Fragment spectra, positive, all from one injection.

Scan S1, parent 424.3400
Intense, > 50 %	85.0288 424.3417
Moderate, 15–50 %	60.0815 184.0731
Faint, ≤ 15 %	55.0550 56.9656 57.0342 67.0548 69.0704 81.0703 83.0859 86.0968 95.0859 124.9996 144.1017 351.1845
Fragment formulas: 85.0288 C4H5O2+, 60.0815 C3H10N+. The ion is C25H46NO4+. Class: Fatty Acyls. (p = 0.99). Eluted at 6.5 min.

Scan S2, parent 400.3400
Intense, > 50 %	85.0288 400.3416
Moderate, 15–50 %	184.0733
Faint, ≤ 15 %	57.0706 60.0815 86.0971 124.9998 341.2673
Assigned ions: 86.0971 C5H12N+, 85.0288 C4H5O2+, 60.0815 C3H10N+. The ion is C23H46NO4+. (p = 1.00). Eluted at 6.6 min.

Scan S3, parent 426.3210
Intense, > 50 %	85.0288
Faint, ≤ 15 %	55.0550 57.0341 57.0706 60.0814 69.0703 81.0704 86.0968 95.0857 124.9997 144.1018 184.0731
Main product ions: 86.0968 C5H12N+, 85.0288 C4H5O2+, 60.0814 C3H10N+. acylcarnitine; CAR 17:2;O; C24H43NO5; [M+H]+. Eluted at 6.8 min.

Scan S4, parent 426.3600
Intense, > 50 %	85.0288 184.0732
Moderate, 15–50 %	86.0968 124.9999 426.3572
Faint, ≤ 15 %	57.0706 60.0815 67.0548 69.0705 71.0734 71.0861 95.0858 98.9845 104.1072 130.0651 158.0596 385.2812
Level 3: CAR 18:1 | C25H47NO4 | [M+H]+. Eluted at 6.8 min.

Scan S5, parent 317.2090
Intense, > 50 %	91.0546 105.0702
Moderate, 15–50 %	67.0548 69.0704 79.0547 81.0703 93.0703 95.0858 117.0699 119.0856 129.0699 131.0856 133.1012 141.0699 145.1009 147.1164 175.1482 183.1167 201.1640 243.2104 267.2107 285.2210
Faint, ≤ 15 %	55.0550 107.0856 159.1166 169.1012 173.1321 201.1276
Peaks explained: 131.0856 C10H11+, 105.0702 C8H9+, 91.0546 C7H7+, 67.0548 C5H7+. Ion formula probably C20H29O3+. (p = 0.81). Eluted at 7.8 min.

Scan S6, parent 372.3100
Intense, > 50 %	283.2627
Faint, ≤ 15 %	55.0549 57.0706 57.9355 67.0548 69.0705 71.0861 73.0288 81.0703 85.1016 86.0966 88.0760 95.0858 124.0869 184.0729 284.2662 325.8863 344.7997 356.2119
Fragment formulas: 283.2627 C18H35O2+, 71.0861 C5H11+, 57.0706 C4H9+. The ion is C21H42NO4+. (p = 0.98). Eluted at 12.1 min.

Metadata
Acquired on: Q Exactive
Preparation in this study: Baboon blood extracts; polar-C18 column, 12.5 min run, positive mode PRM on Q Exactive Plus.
Run type: pooled QC
Method: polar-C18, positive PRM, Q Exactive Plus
Data set: Massive UTEP BB Pos PRM 04192019
Accession: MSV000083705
